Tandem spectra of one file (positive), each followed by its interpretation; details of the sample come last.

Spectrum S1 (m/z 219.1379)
strong (>30%): 105.070 [C8H9+ (loss of C6H10O2)] 159.117 173.132 [C13H17+ (loss of CH2O2)] 219.138 [C14H19O2+ precursor]
medium (5-30%): 81.070 [C6H9+ (loss of C8H10O2)] 93.070 [C7H9+ (loss of C7H10O2)] 119.086 [C9H11+ (loss of C5H8O2)] 131.085 157.101 [C12H13+ (loss of C2H6O2)] 201.127 [C14H17O+ (loss of H2O)]
Ion formula C14H19O2+; adduct and structure open. (p = 1.00). Elutes at 4.2 min.

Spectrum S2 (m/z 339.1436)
strong (>30%): 74.097 215.107 [C14H15O2+ (loss of C3H8O5)]
medium (5-30%): 151.039 [C8H7O3+ (loss of C9H16O4)] 187.112 [C13H15O+ (loss of C4H8O6)] 216.110 219.065 [C12H11O4+ (loss of C5H12O3)] 229.122 [C15H17O2+ (loss of C2H6O5)] 247.133 [C15H19O3+ (loss of C2H4O4)] 275.128 [C16H19O4+ (loss of CH2O2 + H2O)] 323.150
C17H23O7+; most likely C17H22O7 as [M+H]+. No structure assigned. (p = 0.92). Elutes at 4.2 min.

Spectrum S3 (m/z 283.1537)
strong (>30%): 74.097 111.044 [C6H7O2+ (loss of C9H16O3)] 121.101 159.117 183.116 [C14H15+ (loss of CH8O5)] 201.128 [C14H17O+ (loss of CH6O4)] 219.138 [C14H19O2+ (loss of CH2O2 + H2O)]
medium (5-30%): 107.086 [C8H11+ (loss of C7H12O5)] 109.101 [C8H13+ (loss of C7H10O5)] 243.112
C15H23O5+; most likely C15H22O5 as [M+H]+. No structure assigned. (p = 0.98). Elutes at 4.3 min.

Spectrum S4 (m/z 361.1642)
strong (>30%): 69.034 [C4H5O+] 74.097 87.044 [C4H7O2+] 269.153
medium (5-30%): 105.055 [C4H9O3+] 155.070 [C8H11O3+] 211.111 [C15H15O+ (loss of C5H10O5)] 270.157 299.164 [C19H23O3+ (loss of CH2O3)] 361.160
C20H25O6+; most likely C20H24O6 as [M+H]+. No structure assigned. (p = 0.92). Elutes at 4.3 min.

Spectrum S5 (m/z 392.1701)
strong (>30%): 74.097 137.060 [C8H9O2+]
medium (5-30%): 138.063 149.096 375.178
weak (<5%): 107.086 147.080 175.075 189.090 271.205
Ion formula C20H26NO7+; adduct and structure open. (p = 1.00). Elutes at 4.3 min.

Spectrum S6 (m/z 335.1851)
strong (>30%): 74.097 107.086 [C8H11+] 153.091 [C9H13O2+ (loss of C10H14O3)] 167.106 [C10H15O2+ (loss of C9H12O3)]
medium (5-30%): 95.086 [C7H11+] 121.101 137.096 [C9H13O+ (loss of C10H14O4)] 149.096 159.117 289.179
Ion formula C19H27O5+; adduct and structure open. (p = 0.98). Elutes at 4.3 min.

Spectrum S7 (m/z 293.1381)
strong (>30%): 105.070 [C8H9+ (loss of C8H12O5)] 119.086 [C9H11+ (loss of C7H10O5)] 159.117 161.133 [C12H17+ (loss of C4H4O5)] 205.122 [C13H17O2+ (loss of C3H4O3)] 231.138 [C15H19O2+ (loss of CH2O3)] 233.117 [C14H17O3+ (loss of C2H4O2)] 277.143 293.138 [C16H21O5+ precursor]
medium (5-30%): 173.132 [C13H17+ (loss of C3H4O5)]
C16H21O5+; most likely C16H20O5 as [M+H]+. No structure assigned. (p = 0.80). Elutes at 4.3 min.

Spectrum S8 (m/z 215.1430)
strong (>30%): 131.086 159.117 171.117 [C13H15+ (loss of C2H4O)] 173.132 [C13H17+ (loss of C2H2O)] 197.132 [C15H17+ (loss of H2O)] 202.135 [C14H18O+•] 215.143 [C15H19O+ precursor]
medium (5-30%): 120.056 145.101 159.081 [C11H11O+ (loss of C4H8)]
Ion formula C15H19O+; adduct and structure open. (p = 1.00). Elutes at 4.5 min.

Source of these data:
Source given for the study: environmental samples
Mass spectrometer: Q Exactive HF
Preparation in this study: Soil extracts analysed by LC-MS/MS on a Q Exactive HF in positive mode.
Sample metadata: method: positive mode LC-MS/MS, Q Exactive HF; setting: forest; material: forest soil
Data set: Tuebingen Forest Soil Meta-Metabolome
Keywords: Soil, Meta-Metabolome
